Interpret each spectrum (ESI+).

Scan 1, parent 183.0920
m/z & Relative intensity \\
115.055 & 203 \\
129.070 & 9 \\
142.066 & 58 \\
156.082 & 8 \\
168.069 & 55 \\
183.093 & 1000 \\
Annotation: [M+H]+ of C12H10N2: Harman, Cc1nccc2c1[nH]c1ccccc12. Likely class: Harmala alkaloids. (p = 0.92). RT 4.3 min.
Peak formulas, by exact mass: 115.055 C9H7+ loss of C3H4N2; 129.070 C10H9+ loss of C2H2N2; 142.066 C10H8N+ loss of C2H3N; 183.093 C12H11N2+ (precursor)
Chance of each structure for C12H10N2 [M+H]+: Harman, Cc1nccc2c1[nH]c1ccccc12: 92%; something else: 8%

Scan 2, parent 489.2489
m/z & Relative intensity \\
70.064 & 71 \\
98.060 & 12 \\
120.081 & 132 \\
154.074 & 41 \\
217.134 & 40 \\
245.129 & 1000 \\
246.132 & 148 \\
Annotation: Ion formula C28H33N4O4+; adduct and structure open. Likely class: Carboxylic acids and derivatives. (p = 1.00). RT 4.6 min.
Peak formulas, by exact mass: 70.064 C4H8N+; 120.081 C8H10N+; 245.129 C14H17N2O2+

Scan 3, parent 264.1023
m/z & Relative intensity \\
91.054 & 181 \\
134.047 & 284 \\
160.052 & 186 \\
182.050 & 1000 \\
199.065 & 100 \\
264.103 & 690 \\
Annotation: Not annotated. RT 4.7 min.

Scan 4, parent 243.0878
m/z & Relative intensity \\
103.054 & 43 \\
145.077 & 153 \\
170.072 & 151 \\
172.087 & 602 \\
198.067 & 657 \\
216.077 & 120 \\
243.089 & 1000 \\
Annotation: lumichrome, C12H10N4O2, [M+H]+, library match (level 2). SMILES Cc1cc2nc3[nH]c(=O)[nH]c(=O)c3nc2cc1C. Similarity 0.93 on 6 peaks. RT 5.4 min.
Peak formulas, by exact mass: 103.054 C8H7+; 145.077 C9H9N2+ loss of C3H2N2O2; 170.072 C10H8N3+ loss of C2H3NO2; 172.087 C10H10N3+ loss of C2HNO2; 198.067 C11H8N3O+ loss of CH3NO; 216.077 C11H10N3O2+ loss of HCN; 243.089 C12H11N4O2+ (precursor)

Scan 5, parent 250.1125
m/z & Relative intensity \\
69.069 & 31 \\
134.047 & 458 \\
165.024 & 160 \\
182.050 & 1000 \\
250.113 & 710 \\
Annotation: C11H16N5S+; most likely C11H15N5S as [M+H]+. No structure assigned. Likely class: Imidazopyrimidines. (p = 0.97). RT 7.1 min.
Peak formulas, by exact mass: 134.047 C5H4N5+; 165.024 C6H5N4S+ loss of C5H11N; 182.050 C6H8N5S+ loss of C5H8; 250.113 C11H16N5S+ (precursor)
Chance of each structure for C11H15N5S [M+H]+: N-(3-methylbut-2-enyl)-2-methylsulfanyl-7H-purin-6-amine, CSc1nc(NCC=C(C)C)c2[nH]cnc2n1: 34%; something else: 66%

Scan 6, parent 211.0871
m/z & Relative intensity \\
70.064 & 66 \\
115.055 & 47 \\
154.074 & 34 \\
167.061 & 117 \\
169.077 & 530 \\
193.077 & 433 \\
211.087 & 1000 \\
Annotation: [M+H]+ of C13H10N2O: 1-acetyl beta carboline, CC(=O)c1nccc2c1[nH]c1ccccc12. Likely class: Harmala alkaloids. (p = 0.92). RT 7.5 min.
Peak formulas, by exact mass: 115.055 C9H7+ loss of C4H4N2O; 167.061 C11H7N2+ loss of C2H4O; 169.077 C11H9N2+ loss of C2H2O; 193.077 C13H9N2+ loss of H2O; 211.087 C13H11N2O+ (precursor)
Chance of each structure for C13H10N2O [M+H]+: 1-acetyl beta carboline, CC(=O)c1nccc2c1[nH]c1ccccc12: 92%; something else: 8%

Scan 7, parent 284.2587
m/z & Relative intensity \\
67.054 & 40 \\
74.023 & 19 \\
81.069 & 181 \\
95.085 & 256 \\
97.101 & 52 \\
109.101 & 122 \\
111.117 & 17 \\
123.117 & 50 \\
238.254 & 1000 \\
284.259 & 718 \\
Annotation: C17H34NO2+; most likely C17H33NO2 as [M+H]+. No structure assigned. (p = 0.94). RT 10.4 min.
Peak formulas, by exact mass: 81.069 C6H9+; 95.085 C7H11+; 97.101 C7H13+; 109.101 C8H13+; 123.117 C9H15+; 238.254 C16H32N+ loss of CH2O2; 284.259 C17H34NO2+ (precursor)
Chance of each structure for C17H33NO2 [M+H]+: CCCCCCCCCCCC1CCCC(C(=O)O)N1 (in silico): 9%; CCCCCCC=CCCCCCCCC(N)C(=O)O (in silico): 8%; 5-dodecylpyrrolidine-2-carboxylic acid, CCCCCCCCCCCCC1CCC(C(=O)O)N1: 8%; something else: 75%

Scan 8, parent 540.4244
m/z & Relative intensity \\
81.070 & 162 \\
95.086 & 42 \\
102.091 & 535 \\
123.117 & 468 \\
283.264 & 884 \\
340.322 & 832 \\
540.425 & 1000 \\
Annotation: C31H58NO6+; most likely C31H57NO6 as [M+H]+. No structure assigned. Likely class: Fatty Acyls. (p = 0.96). RT 13.9 min.
Peak formulas, by exact mass: 81.070 C6H9+; 95.086 C7H11+; 102.091 C5H12NO+; 123.117 C9H15+; 283.264 C18H35O2+; 340.322 C21H42NO2+; 540.425 C31H58NO6+ (precursor)
Chance of each structure for C31H57NO6 [M+H]+: CCCCCCCCCCCCCCCC(=O)OCCN1C(C)(C)CC(OC(=O)CCC(=O)O)CC1(C)C (in silico): 23%; something else: 77%

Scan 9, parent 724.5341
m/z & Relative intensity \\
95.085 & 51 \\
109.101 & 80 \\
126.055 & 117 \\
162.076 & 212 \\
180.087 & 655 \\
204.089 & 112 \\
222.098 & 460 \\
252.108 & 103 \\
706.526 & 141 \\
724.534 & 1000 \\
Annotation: C41H74NO9+; most likely C41H73NO9 as [M+H]+. No structure assigned. Likely class: Prenol lipids. (p = 0.96). RT 14.1 min.
Peak formulas, by exact mass: 95.085 C7H11+; 109.101 C8H13+; 126.055 C6H8NO2+; 162.076 C6H12NO4+; 180.087 C6H14NO5+; 222.098 C8H16NO6+; 252.108 C9H18NO7+; 706.526 C41H72NO8+ loss of H2O; 724.534 C41H74NO9+ (precursor)
Chance of each structure for C41H73NO9 [M+H]+: Bacteriohopanepentol ether, CC(CC(O)C(O)C(O)C(O)COC1C(N)C(O)C(O)C1(O)CO)C1CCC2(C)C1CCC1(C)C2CCC2C3(C)CCCC(C)(C)C3CCC21C: 24%; something else: 76%

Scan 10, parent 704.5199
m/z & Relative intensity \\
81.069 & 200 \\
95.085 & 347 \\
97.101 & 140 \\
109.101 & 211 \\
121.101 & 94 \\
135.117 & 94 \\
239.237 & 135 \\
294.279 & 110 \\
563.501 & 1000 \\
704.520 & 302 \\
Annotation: PE 33:1, C38H74NO8P, [M+H]+; phosphatidylethanolamine by its class-specific fragments. RT 14.9 min.
Peak formulas, by exact mass: 81.069 C6H9+; 95.085 C7H11+; 97.101 C7H13+; 109.101 C8H13+; 121.101 C9H13+; 135.117 C10H15+; 239.237 C16H31O+; 294.279 C19H36NO+; 563.501 C36H67O4+; 704.520 C38H75NO8P+ (precursor)

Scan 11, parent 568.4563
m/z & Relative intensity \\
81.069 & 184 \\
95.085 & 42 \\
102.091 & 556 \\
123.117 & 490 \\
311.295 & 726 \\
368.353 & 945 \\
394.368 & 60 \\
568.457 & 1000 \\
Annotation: C33H62NO6+; most likely C33H61NO6 as [M+H]+. No structure assigned. Likely class: Fatty Acyls. (p = 0.97). RT 15.4 min.
Peak formulas, by exact mass: 81.069 C6H9+; 95.085 C7H11+; 102.091 C5H12NO+; 123.117 C9H15+; 311.295 C20H39O2+; 368.353 C23H46NO2+; 394.368 C25H48NO2+; 568.457 C33H62NO6+ (precursor)
Chance of each structure for C33H61NO6 [M+H]+: CCCCCCCCCCCCCCCCCC(=O)OCCN1C(C)(C)CC(OC(=O)CCC(=O)O)CC1(C)C (in silico): 22%; something else: 78%

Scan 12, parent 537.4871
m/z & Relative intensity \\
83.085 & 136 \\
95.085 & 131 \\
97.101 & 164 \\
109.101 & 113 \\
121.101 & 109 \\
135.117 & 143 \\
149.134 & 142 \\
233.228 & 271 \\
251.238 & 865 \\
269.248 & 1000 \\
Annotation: Ion formula C34H65O4+; adduct and structure open. (p = 1.00). RT 15.6 min.
Peak formulas, by exact mass: 83.085 C6H11+; 95.085 C7H11+; 97.101 C7H13+; 109.101 C8H13+; 121.101 C9H13+; 135.117 C10H15+; 149.134 C11H17+; 233.228 C17H29+; 251.238 C17H31O+; 269.248 C17H33O2+

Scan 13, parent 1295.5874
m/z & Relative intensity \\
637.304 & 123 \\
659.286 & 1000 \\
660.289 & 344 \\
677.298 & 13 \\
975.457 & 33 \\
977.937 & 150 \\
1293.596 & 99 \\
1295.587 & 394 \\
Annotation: Unknown. RT 15.8 min.

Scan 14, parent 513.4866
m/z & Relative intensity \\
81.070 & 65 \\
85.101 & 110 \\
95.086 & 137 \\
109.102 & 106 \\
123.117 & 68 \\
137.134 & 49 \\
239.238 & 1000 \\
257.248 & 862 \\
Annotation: Ion formula C32H65O4+; adduct and structure open. Likely class: Fatty Acyls. (p = 1.00). RT 15.9 min.
Peak formulas, by exact mass: 81.070 C6H9+; 85.101 C6H13+; 95.086 C7H11+; 109.102 C8H13+; 123.117 C9H15+; 239.238 C16H31O+; 257.248 C16H33O2+

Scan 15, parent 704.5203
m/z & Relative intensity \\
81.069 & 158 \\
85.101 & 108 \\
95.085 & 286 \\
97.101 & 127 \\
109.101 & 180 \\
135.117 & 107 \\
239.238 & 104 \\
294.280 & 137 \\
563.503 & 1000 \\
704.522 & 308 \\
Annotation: [M+H]+ of PE 33:1, C38H74NO8P (rule-based lipid annotation). RT 15.9 min.
Peak formulas, by exact mass: 81.069 C6H9+; 85.101 C6H13+; 95.085 C7H11+; 97.101 C7H13+; 109.101 C8H13+; 135.117 C10H15+; 239.238 C16H31O+; 294.280 C19H36NO+; 563.503 C36H67O4+; 704.522 C38H75NO8P+ (precursor)

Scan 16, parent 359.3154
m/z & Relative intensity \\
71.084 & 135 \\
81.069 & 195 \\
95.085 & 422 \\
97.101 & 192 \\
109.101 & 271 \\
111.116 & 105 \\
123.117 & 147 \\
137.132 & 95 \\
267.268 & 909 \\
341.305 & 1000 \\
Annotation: Tentative: MG 18:0 (C21H42O4, [M+H]+). Belongs to monoacylglycerol. RT 16.3 min.
Peak formulas, by exact mass: 71.084 C5H11+; 81.069 C6H9+; 95.085 C7H11+; 97.101 C7H13+; 109.101 C8H13+; 111.116 C8H15+; 123.117 C9H15+; 137.132 C10H17+; 267.268 C18H35O+ loss of C3H8O3; 341.305 C21H41O3+ loss of H2O

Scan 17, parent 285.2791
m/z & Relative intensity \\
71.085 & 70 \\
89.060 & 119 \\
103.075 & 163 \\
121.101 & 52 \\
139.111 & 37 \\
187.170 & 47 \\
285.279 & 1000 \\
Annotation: C18H37O2+; most likely C18H36O2 as [M+H]+. No structure assigned. (p = 0.95). RT 17.4 min.
Peak formulas, by exact mass: 71.085 C5H11+; 103.075 C5H11O2+; 121.101 C9H13+; 139.111 C9H15O+; 187.170 C11H23O2+ loss of C7H14; 285.279 C18H37O2+ (precursor)
Chance of each structure for C18H36O2 [M+H]+: stearic acid, CCCCCCCCCCCCCCCCCC(=O)O: 30%; ethyl hexadecanoate, CCCCCCCCCCCCCCCC(=O)OCC: 8%; Butyl myristate, CCCCCCCCCCCCCC(=O)OCCCC: 3%; something else: 59%

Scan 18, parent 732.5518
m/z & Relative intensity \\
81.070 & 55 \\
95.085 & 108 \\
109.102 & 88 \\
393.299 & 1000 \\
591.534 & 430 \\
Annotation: PE 35:1, C40H78NO8P, [M+H]+; phosphatidylethanolamine by its class-specific fragments. RT 17.9 min.
Peak formulas, by exact mass: 81.070 C6H9+; 95.085 C7H11+; 109.102 C8H13+; 393.299 C24H41O4+; 591.534 C38H71O4+

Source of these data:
Source: Burkholderia dolosa
Mass spectrometer: impact II
This injection: extract: ethyl acetate; medium: LB; strain: AU0158; time: 48 h
Dataset: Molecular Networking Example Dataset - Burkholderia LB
